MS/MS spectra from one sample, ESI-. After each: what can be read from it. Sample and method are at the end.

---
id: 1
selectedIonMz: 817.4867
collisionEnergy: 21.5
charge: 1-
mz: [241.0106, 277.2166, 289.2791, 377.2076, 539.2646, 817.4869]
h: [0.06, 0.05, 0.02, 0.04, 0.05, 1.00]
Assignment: Composition C42H74O13P-; not identified further. Class: Glycerophospholipids. (p = 0.99). Retention 9.3 min.
Peak formulas, by exact mass: 241.0106 = C6H10O8P- | 277.2166 = C18H29O2- | 817.4869 = C42H74O13P- (precursor)

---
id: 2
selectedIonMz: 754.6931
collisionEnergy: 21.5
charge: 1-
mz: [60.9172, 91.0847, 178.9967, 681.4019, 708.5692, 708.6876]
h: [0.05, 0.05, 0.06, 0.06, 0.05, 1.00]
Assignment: Composition C46H92NO6-; not identified further. Class: Sphingolipids. (p = 0.96). Retention 25.0 min.
Peak formulas, by exact mass: 708.6876 = C45H90NO4- (CH2O2 lost)

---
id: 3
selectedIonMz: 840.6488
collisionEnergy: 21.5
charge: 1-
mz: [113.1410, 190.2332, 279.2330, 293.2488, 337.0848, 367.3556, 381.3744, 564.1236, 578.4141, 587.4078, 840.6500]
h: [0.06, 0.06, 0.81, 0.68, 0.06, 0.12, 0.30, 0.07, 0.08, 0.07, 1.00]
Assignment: C48H91NO8P-; most likely C48H92NO8P as [M-H]-. No structure assigned. Class: Glycerophospholipids. (p = 0.97). Retention 23.1 min.
Peak formulas, by exact mass: 279.2330 = C18H31O2- | 293.2488 = C19H33O2- | 337.0848 = C16H18O6P- | 381.3744 = C25H49O2- | 587.4078 = C32H60O7P- | 840.6500 = C48H91NO8P- (precursor)

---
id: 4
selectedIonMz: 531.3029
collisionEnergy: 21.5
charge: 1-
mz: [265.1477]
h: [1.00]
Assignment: Composition C24H51O8S2-; not identified further. Class: Organic sulfuric acids and derivatives. This ion alone may not settle the call. (p = 0.98). Retention 1.2 min.
Peak formulas, by exact mass: 265.1477 = C12H25O4S-

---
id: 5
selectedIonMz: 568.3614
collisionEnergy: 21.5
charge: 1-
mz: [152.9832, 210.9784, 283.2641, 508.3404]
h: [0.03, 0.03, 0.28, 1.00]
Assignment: Composition C27H55NO9P-; not identified further. (p = 1.00). Retention 4.1 min.
Peak formulas, by exact mass: 283.2641 = C18H35O2- | 508.3404 = C25H51NO7P- (C2H4O2 lost)

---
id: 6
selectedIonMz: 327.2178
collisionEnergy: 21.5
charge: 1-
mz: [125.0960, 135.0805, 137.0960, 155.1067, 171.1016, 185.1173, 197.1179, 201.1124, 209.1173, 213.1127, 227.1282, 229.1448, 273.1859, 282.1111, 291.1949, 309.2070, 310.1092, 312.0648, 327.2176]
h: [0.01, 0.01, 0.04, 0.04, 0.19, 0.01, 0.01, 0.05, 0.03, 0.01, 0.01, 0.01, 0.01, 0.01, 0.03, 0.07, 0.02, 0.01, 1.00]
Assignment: Composition C18H31O5-; not identified further. (p = 1.00). Retention 1.0 min.
Peak formulas, by exact mass: 135.0805 = C9H11O- | 155.1067 = C9H15O2- | 171.1016 = C9H15O3- | 185.1173 = C10H17O3- | 201.1124 = C10H17O4- | 209.1173 = C12H17O3- | 213.1127 = C11H17O4- | 227.1282 = C12H19O4- | 229.1448 = C12H21O4- (C6H10O lost) | 309.2070 = C18H29O4- (H2O lost) | 327.2176 = C18H31O5- (precursor)

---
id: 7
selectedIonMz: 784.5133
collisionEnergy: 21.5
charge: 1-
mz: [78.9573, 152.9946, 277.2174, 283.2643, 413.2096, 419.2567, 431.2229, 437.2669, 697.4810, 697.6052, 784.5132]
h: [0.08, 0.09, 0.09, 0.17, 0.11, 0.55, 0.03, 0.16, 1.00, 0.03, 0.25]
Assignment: Composition C42H75NO10P-; not identified further. Class: Glycerophospholipids. (p = 1.00). Retention 12.7 min.
Peak formulas, by exact mass: 277.2174 = C18H29O2- | 283.2643 = C18H35O2- | 413.2096 = C21H34O6P- | 419.2567 = C21H40O6P- | 437.2669 = C21H42O7P- | 697.4810 = C39H70O8P- (C3H5NO2 lost) | 784.5132 = C42H75NO10P- (precursor)

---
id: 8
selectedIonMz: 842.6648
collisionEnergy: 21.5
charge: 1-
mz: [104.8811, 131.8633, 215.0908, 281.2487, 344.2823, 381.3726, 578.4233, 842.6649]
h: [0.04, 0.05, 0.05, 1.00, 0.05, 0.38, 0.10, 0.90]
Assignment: C48H93NO8P-; most likely C48H94NO8P as [M-H]-. No structure assigned. Class: Glycerophospholipids. (p = 0.98). Retention 24.7 min.
Peak formulas, by exact mass: 281.2487 = C18H33O2- | 381.3726 = C25H49O2- | 842.6649 = C48H93NO8P- (precursor)

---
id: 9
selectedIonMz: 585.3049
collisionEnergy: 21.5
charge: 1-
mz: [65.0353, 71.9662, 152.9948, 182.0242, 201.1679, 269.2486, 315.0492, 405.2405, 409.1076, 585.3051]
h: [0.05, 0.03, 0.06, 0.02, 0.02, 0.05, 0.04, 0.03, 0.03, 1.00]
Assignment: Composition C26H50O12P-; not identified further. Class: Glycerophospholipids. (p = 1.00). Retention 2.6 min.
Peak formulas, by exact mass: 152.9948 = C3H6O5P- | 269.2486 = C17H33O2- | 315.0492 = C9H16O10P- | 405.2405 = C20H38O6P- | 585.3051 = C26H50O12P- (precursor)

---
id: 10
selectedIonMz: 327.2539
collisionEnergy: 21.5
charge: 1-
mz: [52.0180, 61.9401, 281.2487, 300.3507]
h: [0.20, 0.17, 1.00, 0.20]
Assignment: Composition C19H35O4-; not identified further. (p = 1.00). Retention 6.5 min.
Peak formulas, by exact mass: 281.2487 = C18H33O2- (CH2O2 lost)

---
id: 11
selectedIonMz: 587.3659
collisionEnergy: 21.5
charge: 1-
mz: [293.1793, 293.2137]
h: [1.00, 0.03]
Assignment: Composition C28H59O8S2-; not identified further. Class: Organic sulfuric acids and derivatives. This ion alone may not settle the call. (p = 0.97). Retention 1.6 min.
Peak formulas, by exact mass: 293.1793 = C14H29O4S-

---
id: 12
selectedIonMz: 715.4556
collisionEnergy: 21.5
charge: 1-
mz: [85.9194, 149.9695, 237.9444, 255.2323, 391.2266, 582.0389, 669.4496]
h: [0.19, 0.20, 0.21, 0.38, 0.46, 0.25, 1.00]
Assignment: Composition C38H68O10P-; not identified further. Class: Glycerophospholipids. (p = 0.99). Retention 11.9 min.
Peak formulas, by exact mass: 255.2323 = C16H31O2- | 391.2266 = C26H31O3- | 669.4496 = C37H66O8P- (CH2O2 lost)

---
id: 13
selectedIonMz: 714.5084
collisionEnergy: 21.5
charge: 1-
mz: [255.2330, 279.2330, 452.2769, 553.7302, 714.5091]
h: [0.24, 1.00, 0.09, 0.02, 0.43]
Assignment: Composition C39H73NO8P-; not identified further. Class: Glycerophospholipids. (p = 1.00). Retention 17.1 min.
Peak formulas, by exact mass: 255.2330 = C16H31O2- | 279.2330 = C18H31O2- | 452.2769 = C21H43NO7P- | 714.5091 = C39H73NO8P- (precursor)

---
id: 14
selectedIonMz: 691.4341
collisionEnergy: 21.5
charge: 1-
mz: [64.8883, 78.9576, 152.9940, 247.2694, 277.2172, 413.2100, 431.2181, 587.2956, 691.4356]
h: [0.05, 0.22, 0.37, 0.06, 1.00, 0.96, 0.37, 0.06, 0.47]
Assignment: Composition C39H64O8P-; not identified further. Class: Glycerophospholipids. (p = 1.00). Retention 9.6 min.
Peak formulas, by exact mass: 277.2172 = C18H29O2- | 413.2100 = C21H34O6P- | 691.4356 = C39H64O8P- (precursor)

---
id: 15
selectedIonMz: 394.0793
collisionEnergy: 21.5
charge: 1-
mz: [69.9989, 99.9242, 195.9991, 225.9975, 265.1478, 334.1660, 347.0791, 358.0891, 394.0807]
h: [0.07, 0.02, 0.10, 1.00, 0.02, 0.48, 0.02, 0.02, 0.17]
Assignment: C18H12N5O6-; most likely C18H13N5O6 as [M-H]-. No structure assigned. (p = 0.92). Retention 1.3 min.
Chance of each structure for C18H13N5O6 [M-H]-: 1,1-Diphenyl-2-picrylhydrazine, O=[N+]([O-])c1cc([N+](=O)[O-])c(NN(c2ccccc2)c2ccccc2)c([N+](=O)[O-])c1 (0.48) | 1-(2-phenylphenyl)-2-(2,4,6-trinitrophenyl)hydrazine, O=[N+]([O-])c1cc([N+](=O)[O-])c(NNc2ccccc2-c2ccccc2)c([N+](=O)[O-])c1 (0.13) | none of these (0.39)

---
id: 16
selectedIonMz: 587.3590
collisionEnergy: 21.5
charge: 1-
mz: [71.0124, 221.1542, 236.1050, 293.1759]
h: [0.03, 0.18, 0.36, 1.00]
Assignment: Tentative composition C34H51O8-. (p = 0.77). Retention 1.1 min.
Peak formulas, by exact mass: 221.1542 = C14H21O2- | 236.1050 = C13H16O4-• | 293.1759 = C17H25O4-

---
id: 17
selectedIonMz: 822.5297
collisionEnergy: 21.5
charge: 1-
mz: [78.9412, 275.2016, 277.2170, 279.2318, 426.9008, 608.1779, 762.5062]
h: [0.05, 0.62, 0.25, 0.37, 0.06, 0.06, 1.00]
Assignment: Lipid: PC 36:6 (C44H76NO8P, [M+HCOO]-). Retention 10.3 min.
Peak formulas, by exact mass: 275.2016 = C18H27O2- | 277.2170 = C18H29O2- | 279.2318 = C18H31O2- | 762.5062 = C43H73NO8P- (C2H4O2 lost)

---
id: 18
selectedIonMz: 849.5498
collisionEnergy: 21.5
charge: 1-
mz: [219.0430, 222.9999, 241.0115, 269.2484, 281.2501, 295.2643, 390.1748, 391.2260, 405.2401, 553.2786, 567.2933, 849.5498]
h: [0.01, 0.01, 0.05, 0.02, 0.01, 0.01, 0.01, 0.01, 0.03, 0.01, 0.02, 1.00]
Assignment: Composition C44H82O13P-; not identified further. Class: Glycerophospholipids. (p = 1.00). Retention 13.9 min.
Peak formulas, by exact mass: 219.0430 = C8H12O5P- | 241.0115 = C6H10O8P- | 269.2484 = C17H33O2- | 295.2643 = C19H35O2- | 391.2260 = C19H36O6P- | 405.2401 = C20H38O6P- | 553.2786 = C25H46O11P- | 567.2933 = C26H48O11P- | 849.5498 = C44H82O13P- (precursor)

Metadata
Organism or sample type: Solanum lycopersicum
Mass spectrometer: Thermo Q Exactive Plus Orbitrap
Study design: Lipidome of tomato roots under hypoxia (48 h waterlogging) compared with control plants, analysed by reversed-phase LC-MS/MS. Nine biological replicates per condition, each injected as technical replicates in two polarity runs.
Method: C30 reversed phase, negative mode
Treatment: control (no waterlogging)
Strain: Moneymaker
Material: roots
Extract: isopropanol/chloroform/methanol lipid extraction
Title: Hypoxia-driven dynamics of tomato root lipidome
